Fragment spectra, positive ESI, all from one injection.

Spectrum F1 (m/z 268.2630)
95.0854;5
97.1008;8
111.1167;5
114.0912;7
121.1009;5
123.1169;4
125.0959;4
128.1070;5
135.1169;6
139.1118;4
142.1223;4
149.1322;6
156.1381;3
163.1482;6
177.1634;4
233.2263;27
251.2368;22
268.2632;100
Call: The ion is C17H34NO+. Confidence 0.98. RT 36.9 min.

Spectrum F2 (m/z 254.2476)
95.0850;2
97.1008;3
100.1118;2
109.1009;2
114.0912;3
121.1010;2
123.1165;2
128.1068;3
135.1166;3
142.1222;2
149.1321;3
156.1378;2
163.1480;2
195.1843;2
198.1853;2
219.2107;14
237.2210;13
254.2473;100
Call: C16H32NO+; most likely C16H31NO as [M+H]+. No structure assigned. Class: Fatty Acyls. Confidence 0.91. RT 36.9 min.

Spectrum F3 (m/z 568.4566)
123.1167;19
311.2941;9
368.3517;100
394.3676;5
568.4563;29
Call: Tentative composition C33H62NO6+. Confidence 0.85. RT 41.8 min.

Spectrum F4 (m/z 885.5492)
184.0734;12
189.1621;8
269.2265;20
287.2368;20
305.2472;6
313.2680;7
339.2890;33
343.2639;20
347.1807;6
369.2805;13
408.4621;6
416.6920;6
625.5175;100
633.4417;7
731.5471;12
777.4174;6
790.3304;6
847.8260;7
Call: Lipid PI 38:5 (C47H81O13P, [M+H]+); chains and positions are not fixed. Confidence 0.91. RT 42.6 min.

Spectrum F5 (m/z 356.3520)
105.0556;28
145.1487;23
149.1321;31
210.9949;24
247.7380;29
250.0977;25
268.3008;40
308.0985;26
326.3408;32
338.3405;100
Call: The ion is C22H46NO2+. Confidence 0.97. RT 43.7 min.
Ranked candidates for C22H45NO2 [M+H]+: 6-(hexadecylamino)hexanoic acid, CCCCCCCCCCCCCCCCNCCCCCC(=O)O 17% | something else 83%

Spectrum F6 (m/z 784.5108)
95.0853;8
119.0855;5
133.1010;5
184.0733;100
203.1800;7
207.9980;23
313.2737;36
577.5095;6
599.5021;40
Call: Lipid: PS 36:4 (C42H74NO10P, [M+H]+). RT 44.0 min.

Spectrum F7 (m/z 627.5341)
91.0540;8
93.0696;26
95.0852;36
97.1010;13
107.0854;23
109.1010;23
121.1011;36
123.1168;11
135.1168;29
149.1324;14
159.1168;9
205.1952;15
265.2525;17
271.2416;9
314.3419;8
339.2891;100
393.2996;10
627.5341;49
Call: C41H71O4+; most likely C41H72O5 as [M+H-H2O]+. No structure assigned. Confidence 0.95. RT 47.6 min.

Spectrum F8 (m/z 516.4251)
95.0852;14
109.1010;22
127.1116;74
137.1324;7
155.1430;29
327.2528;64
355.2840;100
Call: C29H58NO6+; most likely C29H54O6 as [M+NH4]+. No structure assigned. Class: Glycerolipids. Confidence 0.96. RT 48.8 min.

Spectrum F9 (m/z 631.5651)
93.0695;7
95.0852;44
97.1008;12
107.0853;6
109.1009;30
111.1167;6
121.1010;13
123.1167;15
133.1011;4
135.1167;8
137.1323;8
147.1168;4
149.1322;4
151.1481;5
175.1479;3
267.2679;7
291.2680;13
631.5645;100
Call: Tentative composition C41H75O4+. RT 52.4 min.

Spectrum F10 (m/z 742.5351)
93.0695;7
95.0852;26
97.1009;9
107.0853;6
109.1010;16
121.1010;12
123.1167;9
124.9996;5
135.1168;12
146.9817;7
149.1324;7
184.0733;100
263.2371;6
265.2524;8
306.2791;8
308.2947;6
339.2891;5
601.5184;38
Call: The ion is C41H77NO8P+. Class: Glycerophospholipids. Confidence 1.00. RT 54.1 min.

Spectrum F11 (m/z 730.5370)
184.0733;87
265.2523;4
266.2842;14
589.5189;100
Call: The ion is C40H77NO8P+. Class: Glycerophospholipids. Confidence 0.99. RT 54.9 min.

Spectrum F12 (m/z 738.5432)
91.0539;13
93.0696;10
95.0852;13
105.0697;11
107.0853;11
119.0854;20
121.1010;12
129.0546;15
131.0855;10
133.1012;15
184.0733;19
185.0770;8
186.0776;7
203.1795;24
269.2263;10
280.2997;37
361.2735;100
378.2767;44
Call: The ion is C42H77NO7P+. Class: Glycerophospholipids. Confidence 1.00. RT 56.8 min.

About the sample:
Source: Homo sapiens
Acquired on: LTQ Orbitrap Velos
Sample metadata: material: primary lung fibroblasts; treatment: icMERS-CoV infection; time: 48 h; method: lipidomics LC-MS/MS, positive mode, HSS T3, LTQ Orbitrap Velos
Title: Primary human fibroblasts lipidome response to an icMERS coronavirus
